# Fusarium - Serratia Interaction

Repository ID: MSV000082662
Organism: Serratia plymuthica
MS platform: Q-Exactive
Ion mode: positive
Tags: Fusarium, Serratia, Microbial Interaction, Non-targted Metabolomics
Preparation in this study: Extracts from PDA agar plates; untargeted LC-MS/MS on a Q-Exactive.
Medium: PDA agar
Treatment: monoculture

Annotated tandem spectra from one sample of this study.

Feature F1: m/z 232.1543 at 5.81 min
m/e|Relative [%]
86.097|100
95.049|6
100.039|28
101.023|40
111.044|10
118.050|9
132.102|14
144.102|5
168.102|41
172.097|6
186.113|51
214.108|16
Ion formula C11H22NO4+; adduct and structure open. (p = 1.00)

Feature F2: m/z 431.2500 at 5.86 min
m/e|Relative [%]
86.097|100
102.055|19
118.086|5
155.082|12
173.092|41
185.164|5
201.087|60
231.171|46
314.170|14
Main product ions: 201.087 C8H13N2O4+, 86.097 C5H12N+. C19H35N4O7+; most likely C19H34N4O7 as [M+H]+. No structure assigned. (p = 0.94)

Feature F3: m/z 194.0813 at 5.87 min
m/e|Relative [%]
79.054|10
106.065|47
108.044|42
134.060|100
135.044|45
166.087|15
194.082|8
Ion formula C10H12NO3+; adduct and structure open. (p = 0.99)

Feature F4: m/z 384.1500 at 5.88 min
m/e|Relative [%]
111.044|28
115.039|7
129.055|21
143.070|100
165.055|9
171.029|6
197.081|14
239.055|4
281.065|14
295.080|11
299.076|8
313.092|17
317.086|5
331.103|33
C14H26NO11+; most likely C14H22O11 as [M+NH4]+. No structure assigned. (p = 0.98)

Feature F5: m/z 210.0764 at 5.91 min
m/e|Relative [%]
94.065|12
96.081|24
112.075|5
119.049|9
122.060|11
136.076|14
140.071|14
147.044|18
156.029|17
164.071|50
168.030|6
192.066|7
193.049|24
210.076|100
Ion formula C10H12NO4+; adduct and structure open. (p = 1.00)

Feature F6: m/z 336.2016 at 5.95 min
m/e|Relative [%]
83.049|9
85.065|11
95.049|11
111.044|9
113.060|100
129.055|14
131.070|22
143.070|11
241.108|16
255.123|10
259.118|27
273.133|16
C15H30NO7+; most likely C15H26O7 as [M+NH4]+. No structure assigned. (p = 0.98)

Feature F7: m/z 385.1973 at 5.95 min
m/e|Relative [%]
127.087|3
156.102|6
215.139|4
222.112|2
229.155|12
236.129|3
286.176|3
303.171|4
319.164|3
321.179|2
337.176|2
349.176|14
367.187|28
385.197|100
Tentative composition C18H29N2O7+. (p = 0.84)

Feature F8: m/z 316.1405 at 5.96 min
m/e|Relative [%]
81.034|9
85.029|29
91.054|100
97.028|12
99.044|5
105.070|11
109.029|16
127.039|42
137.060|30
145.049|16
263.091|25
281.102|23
C14H22NO7+; most likely C14H18O7 as [M+NH4]+. No structure assigned. (p = 0.99).
Candidates for C14H18O7 [M+NH4]+, with the chance of each: O=C(Cc1ccccc1)OCC1OC(O)C(O)C(O)C1O (in silico) 0.14; something else 0.86
